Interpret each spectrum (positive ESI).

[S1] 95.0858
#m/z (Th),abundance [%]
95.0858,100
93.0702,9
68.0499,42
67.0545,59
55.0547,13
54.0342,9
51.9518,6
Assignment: Fragments: 67.0545 C5H7+, 55.0547 C4H7+. The ion is C7H11+. May be an in-source fragment. Estimated probability 0.99. Eluted at 639 s. Collision energy 40.

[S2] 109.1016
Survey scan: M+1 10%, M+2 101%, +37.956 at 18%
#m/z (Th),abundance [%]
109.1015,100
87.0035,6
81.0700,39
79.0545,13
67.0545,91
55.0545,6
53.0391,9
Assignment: Fragments: 81.0700 C6H9+, 79.0545 C6H7+, 67.0545 C5H7+. The ion is C8H13+. Estimated probability 1.00. Eluted at 639 s. Collision energy 40.

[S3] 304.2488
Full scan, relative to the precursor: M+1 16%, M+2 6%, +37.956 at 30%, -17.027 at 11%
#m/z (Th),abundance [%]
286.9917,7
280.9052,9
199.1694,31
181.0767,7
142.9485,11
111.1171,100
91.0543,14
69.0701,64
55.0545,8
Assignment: Fragment formulas: 199.1694 C12H23O2+, 111.1171 C8H15+, 69.0701 C5H9+. The ion is C16H34NO4+. Class: Carboxylic acids and derivatives. Estimated probability 1.00. Eluted at 640 s. Collision energy 40.

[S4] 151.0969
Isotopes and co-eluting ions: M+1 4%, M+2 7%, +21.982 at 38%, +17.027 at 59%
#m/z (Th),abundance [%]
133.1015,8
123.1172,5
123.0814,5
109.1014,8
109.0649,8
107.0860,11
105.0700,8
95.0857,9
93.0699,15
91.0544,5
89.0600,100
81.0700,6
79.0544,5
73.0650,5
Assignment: Main product ions: 89.0600 C4H9O2+, 79.0544 C6H7+, 73.0650 C4H9O+. Likely formula C6H14O4 ([M+H]+, ion C6H15O4+). Estimated probability 1.00. Eluted at 640 s. Collision energy 40.
Structure candidates for C6H14O4 [M+H]+, most likely first: Triethylene glycol, OCCOCCOCCO: 52% | none of these: 48%

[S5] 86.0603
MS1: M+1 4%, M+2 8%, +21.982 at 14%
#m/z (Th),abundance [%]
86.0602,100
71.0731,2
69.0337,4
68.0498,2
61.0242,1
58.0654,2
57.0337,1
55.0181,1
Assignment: Main product ions: 69.0337 C4H5O+, 68.0498 C4H6N+. The ion is C4H8NO+. Estimated probability 1.00. Eluted at 640 s. Collision energy 40.

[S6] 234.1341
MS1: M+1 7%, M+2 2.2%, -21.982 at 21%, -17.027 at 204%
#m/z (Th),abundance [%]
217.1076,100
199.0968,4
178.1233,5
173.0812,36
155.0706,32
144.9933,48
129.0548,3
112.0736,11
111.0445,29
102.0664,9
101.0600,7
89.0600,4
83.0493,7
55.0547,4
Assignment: Peaks explained: 217.1076 C10H17O5+, 173.0812 C8H13O4+. The ion is C10H20NO5+. Estimated probability 1.00. Eluted at 641 s. Collision energy 40.

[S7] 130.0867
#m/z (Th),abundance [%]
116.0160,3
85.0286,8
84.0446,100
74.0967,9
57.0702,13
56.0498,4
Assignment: Fragments: 85.0286 C4H5O2+, 84.0446 C4H6NO+, 74.0967 C4H12N+, 57.0702 C4H9+. The ion is C6H12NO2+. Class: Carboxylic acids and derivatives. May be an in-source fragment. Estimated probability 1.00. Eluted at 641 s. Collision energy 40.

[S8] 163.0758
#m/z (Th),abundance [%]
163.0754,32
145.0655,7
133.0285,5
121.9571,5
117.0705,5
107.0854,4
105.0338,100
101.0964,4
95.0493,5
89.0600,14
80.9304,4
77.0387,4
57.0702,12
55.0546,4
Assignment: Main product ions: 145.0655 C10H9O+, 105.0338 C7H5O+, 95.0493 C6H7O+. The ion is C10H11O2+. Estimated probability 1.00. Eluted at 642 s. Collision energy 40.
Structure candidates for C10H10O2 [M+H]+, most likely first: Benzoylacetone, CC(=O)CC(=O)c1ccccc1: 48% | Allyl benzoate, C=CCOC(=O)c1ccccc1: 10% | none of these: 42%

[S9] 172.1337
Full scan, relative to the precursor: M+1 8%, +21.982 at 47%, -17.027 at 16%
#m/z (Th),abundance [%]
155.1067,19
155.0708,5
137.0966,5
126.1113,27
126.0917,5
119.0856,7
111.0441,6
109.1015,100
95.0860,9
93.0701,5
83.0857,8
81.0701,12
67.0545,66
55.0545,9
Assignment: Assigned ions: 155.1067 C9H15O2+, 109.1015 C8H13+, 95.0860 C7H11+, 81.0701 C6H9+, 67.0545 C5H7+, 55.0545 C4H7+. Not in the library, but it fragments like FA 9:2 offset by +17.0265 = +H3N. (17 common, 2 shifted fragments) That gives C9H18NO2+. The formula is firmer than the structure. Eluted at 642 s. Collision energy 40.

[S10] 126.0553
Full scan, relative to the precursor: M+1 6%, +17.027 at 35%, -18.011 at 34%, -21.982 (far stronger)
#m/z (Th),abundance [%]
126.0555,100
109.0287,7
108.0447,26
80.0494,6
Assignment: Assigned ions: 109.0287 C6H5O2+, 108.0447 C6H6NO+. The ion is C6H8NO2+. Estimated probability 0.99. Eluted at 643 s. Collision energy 40.
Structure candidates for C6H7NO2 [M+H]+, most likely first: 4-Aminocatechol, Nc1ccc(O)c(O)c1: 15% | 3-amino-6-hydroxycyclohexa-2,4-dien-1-one, NC1=CC(=O)C(O)C=C1: 5% | 3-aminobenzene-1,2-diol, Nc1cccc(O)c1O: 3% | none of these: 77%

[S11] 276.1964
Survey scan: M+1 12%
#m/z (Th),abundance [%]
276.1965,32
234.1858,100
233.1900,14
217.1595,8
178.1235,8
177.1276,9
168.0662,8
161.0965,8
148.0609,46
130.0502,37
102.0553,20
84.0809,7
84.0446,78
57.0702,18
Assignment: The ion is C17H26NO2+. Estimated probability 0.93. Eluted at 644 s. Collision energy 40.

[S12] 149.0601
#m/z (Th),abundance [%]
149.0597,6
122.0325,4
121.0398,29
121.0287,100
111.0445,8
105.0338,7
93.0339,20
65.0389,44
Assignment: Peaks explained: 121.0287 C7H5O2+, 65.0389 C5H5+. The ion is C9H9O2+. Estimated probability 1.00. Eluted at 644 s. Collision energy 40.
Structure candidates for C9H10O3 [M+H-H2O]+, most likely first: Ethyl salicylate, CCOC(=O)c1ccccc1O: 20% | 2-Ethoxybenzoic acid, CCOc1ccccc1C(=O)O: 3% | none of these: 77%

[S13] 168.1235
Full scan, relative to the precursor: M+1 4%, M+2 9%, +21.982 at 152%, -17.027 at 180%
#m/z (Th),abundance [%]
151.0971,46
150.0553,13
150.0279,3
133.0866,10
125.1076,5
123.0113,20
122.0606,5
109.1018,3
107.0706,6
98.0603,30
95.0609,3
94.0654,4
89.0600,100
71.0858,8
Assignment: Fragment formulas: 151.0971 C6H15O4+, 89.0600 C4H9O2+. The ion is C6H18NO4+. Class: Organooxygen compounds. Estimated probability 1.00. Eluted at 646 s. Collision energy 40.

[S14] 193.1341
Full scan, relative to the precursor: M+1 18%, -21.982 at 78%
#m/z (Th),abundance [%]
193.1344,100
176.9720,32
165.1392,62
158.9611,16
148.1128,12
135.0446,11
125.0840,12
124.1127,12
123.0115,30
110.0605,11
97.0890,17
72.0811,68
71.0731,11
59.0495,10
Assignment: Fragments: 165.1392 C10H17N2+, 72.0811 C4H10N+. The ion is C11H17N2O+. Estimated probability 0.94. Eluted at 646 s. Collision energy 40.

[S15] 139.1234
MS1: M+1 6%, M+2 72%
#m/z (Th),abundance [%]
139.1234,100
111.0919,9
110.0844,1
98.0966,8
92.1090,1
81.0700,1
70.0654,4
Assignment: Fragments: 111.0919 C6H11N2+, 98.0966 C6H12N+, 81.0700 C6H9+, 70.0654 C4H8N+. The ion is C8H15N2+. Estimated probability 1.00. Eluted at 646 s. Collision energy 40.

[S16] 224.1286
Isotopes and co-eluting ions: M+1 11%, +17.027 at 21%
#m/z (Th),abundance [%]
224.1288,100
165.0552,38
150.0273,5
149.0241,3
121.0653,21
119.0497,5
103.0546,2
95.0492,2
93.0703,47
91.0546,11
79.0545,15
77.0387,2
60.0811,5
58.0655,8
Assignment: Assigned ions: 165.0552 C9H9O3+, 121.0653 C8H9O+, 93.0703 C7H9+. The ion is C12H18NO3+. Estimated probability 1.00. Eluted at 646 s. Collision energy 40.
Structure candidates for C12H18NO3 [M]+, most likely first: tyrosine betaine, C[N+](C)(C)C(Cc1ccc(O)cc1)C(=O)O: 10% | C[N+](C)(C)CC(OC(=O)O)c1ccccc1 (in silico): 5% | none of these: 85%

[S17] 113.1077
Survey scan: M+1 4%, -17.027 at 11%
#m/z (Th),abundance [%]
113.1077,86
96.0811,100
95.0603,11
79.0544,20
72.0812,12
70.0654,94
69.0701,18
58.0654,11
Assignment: Fragments: 96.0811 C6H10N+, 70.0654 C4H8N+, 69.0701 C5H9+. The ion is C6H13N2+. Estimated probability 1.00. Eluted at 647 s. Collision energy 40.

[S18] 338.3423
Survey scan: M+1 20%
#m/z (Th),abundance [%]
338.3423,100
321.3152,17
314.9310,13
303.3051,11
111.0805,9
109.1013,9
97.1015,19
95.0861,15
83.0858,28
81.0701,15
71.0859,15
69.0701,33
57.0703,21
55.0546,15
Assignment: Peaks explained: 83.0858 C6H11+, 69.0701 C5H9+. C22H43NO, seen as [M+H]+: FA 22:1 amide. Eluted at 647 s. Collision energy 40.

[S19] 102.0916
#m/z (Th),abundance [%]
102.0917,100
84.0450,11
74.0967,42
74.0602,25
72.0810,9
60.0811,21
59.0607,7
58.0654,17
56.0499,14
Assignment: Peaks explained: 74.0967 C4H12N+, 74.0602 C3H8NO+, 60.0811 C3H10N+. The ion is C5H12NO+. May be an in-source fragment. Estimated probability 1.00. Eluted at 648 s. Collision energy 40.

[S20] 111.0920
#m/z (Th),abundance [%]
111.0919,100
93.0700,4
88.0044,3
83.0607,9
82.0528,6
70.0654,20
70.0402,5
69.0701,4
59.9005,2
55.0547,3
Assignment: The ion is C6H11N2+. Estimated probability 1.00. Eluted at 648 s. Collision energy 40.

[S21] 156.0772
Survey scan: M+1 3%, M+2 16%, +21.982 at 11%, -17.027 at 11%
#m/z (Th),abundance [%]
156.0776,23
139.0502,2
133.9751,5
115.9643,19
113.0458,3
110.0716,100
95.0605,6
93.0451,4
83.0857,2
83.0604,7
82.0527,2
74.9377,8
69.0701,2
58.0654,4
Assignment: Assigned ions: 110.0716 C5H8N3+, 95.0605 C5H7N2+, 93.0451 C5H5N2+, 83.0604 C4H7N2+. C6H9N3O2, [M+H]+: histidine or an isomer (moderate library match). NC(Cc1cnc[nH]1)C(=O)O. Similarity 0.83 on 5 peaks. Eluted at 649 s. Collision energy 40.

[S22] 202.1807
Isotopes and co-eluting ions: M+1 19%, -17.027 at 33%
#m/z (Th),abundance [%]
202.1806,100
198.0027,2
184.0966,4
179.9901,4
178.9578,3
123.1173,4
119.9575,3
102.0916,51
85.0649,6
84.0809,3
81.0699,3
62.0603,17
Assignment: Fragments: 102.0916 C5H12NO+, 85.0649 C5H9O+, 62.0603 C2H8NO+. Level 2: 4-Hydroxy-1-(2-hydroxyethyl)-2,2,6,6-tetramethylpiperidine | C11H23NO2 | [M+H]+ | CC1(C)CC(O)CC(C)(C)N1CCO. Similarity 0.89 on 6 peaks. Eluted at 649 s. Collision energy 40.

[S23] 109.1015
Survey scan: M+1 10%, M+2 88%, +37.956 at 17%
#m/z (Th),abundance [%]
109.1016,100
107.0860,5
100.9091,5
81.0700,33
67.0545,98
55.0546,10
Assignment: Assigned ions: 81.0700 C6H9+, 67.0545 C5H7+. The ion is C8H13+. Estimated probability 1.00. Eluted at 650 s. Collision energy 40.

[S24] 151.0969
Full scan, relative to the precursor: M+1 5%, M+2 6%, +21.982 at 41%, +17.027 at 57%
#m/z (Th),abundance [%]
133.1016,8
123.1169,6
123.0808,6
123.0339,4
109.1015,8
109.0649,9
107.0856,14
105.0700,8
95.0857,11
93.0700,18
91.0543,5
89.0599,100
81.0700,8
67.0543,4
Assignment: Likely formula C6H14O4 ([M+H]+, ion C6H15O4+). Estimated probability 1.00. Eluted at 651 s. Collision energy 40.
Structure candidates for C6H14O4 [M+H]+, most likely first: Triethylene glycol, OCCOCCOCCO: 52% | none of these: 48%

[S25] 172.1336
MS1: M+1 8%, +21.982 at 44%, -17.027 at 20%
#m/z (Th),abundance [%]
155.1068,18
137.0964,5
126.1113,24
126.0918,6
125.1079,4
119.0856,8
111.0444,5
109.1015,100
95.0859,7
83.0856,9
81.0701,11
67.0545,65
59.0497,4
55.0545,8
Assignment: Fragments: 155.1068 C9H15O2+, 119.0856 C9H11+, 109.1015 C8H13+, 83.0856 C6H11+, 81.0701 C6H9+, 67.0545 C5H7+. The ion is C9H18NO2+. Estimated probability 1.00. Eluted at 652 s. Collision energy 40.

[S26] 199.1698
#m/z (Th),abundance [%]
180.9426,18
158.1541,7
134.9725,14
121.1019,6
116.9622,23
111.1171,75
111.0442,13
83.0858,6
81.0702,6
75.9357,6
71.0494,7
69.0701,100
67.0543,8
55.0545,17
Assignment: Assigned ions: 111.1171 C8H15+, 69.0701 C5H9+, 55.0545 C4H7+. The ion is C12H23O2+. Estimated probability 1.00. Eluted at 653 s. Collision energy 40.

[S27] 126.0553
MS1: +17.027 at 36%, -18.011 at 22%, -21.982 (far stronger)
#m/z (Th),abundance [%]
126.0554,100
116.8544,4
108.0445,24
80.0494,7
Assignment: The ion is C6H8NO2+. Estimated probability 0.99. Eluted at 654 s. Collision energy 40.

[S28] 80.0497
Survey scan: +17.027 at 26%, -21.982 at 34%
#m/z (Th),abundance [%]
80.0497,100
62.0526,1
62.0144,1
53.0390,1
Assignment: The ion is C5H6N+. Estimated probability 1.00. Eluted at 655 s. Collision energy 40.

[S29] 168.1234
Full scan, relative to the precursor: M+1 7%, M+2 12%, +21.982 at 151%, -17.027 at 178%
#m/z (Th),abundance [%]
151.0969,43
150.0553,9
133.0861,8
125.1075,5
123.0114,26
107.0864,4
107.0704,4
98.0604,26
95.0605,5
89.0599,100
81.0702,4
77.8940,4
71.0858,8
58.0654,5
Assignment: Fragments: 151.0969 C6H15O4+, 133.0861 C6H13O3+, 89.0599 C4H9O2+, 71.0858 C5H11+. The ion is C6H18NO4+. Estimated probability 1.00. Eluted at 656 s. Collision energy 40.

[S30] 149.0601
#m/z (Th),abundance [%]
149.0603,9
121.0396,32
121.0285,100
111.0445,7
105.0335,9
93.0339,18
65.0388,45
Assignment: Fragment formulas: 121.0285 C7H5O2+, 93.0339 C6H5O+, 65.0388 C5H5+. The ion is C9H9O2+. Estimated probability 1.00. Eluted at 656 s. Collision energy 40.
Structure candidates for C9H10O3 [M+H-H2O]+, most likely first: Ethyl salicylate, CCOC(=O)c1ccccc1O: 20% | 2-Ethoxybenzoic acid, CCOc1ccccc1C(=O)O: 3% | none of these: 77%

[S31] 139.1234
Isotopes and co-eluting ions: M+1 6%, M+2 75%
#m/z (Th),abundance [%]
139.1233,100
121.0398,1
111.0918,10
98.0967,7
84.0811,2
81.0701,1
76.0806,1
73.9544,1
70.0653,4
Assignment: The ion is C8H15N2+. Estimated probability 1.00. Eluted at 657 s. Collision energy 40.

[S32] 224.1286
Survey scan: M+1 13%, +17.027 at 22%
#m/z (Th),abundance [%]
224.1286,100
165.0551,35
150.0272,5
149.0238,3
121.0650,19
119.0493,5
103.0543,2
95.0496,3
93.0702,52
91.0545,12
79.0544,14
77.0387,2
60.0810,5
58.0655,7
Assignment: Peaks explained: 165.0551 C9H9O3+, 121.0650 C8H9O+, 93.0702 C7H9+. The ion is C12H18NO3+. Estimated probability 1.00. Eluted at 657 s. Collision energy 40.
Structure candidates for C12H18NO3 [M]+, most likely first: tyrosine betaine, C[N+](C)(C)C(Cc1ccc(O)cc1)C(=O)O: 10% | C[N+](C)(C)CC(OC(=O)O)c1ccccc1 (in silico): 5% | none of these: 85%

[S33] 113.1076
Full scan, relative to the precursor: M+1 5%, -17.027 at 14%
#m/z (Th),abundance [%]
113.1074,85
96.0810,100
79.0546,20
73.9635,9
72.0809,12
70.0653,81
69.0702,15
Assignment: Fragment formulas: 96.0810 C6H10N+, 72.0809 C4H10N+, 70.0653 C4H8N+, 69.0702 C5H9+. The ion is C6H13N2+. Estimated probability 1.00. Eluted at 658 s. Collision energy 40.

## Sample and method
Mass spectrometer: Thermo Q Exactive HF-X Orbitrap
Run details: run type: pooled QC; method: positive ion data-dependent MS/MS; chromatography: HILIC; SeQuant ZIC- pHILIC (150 x 2.1mm,5um); material: Blood (serum)
Project: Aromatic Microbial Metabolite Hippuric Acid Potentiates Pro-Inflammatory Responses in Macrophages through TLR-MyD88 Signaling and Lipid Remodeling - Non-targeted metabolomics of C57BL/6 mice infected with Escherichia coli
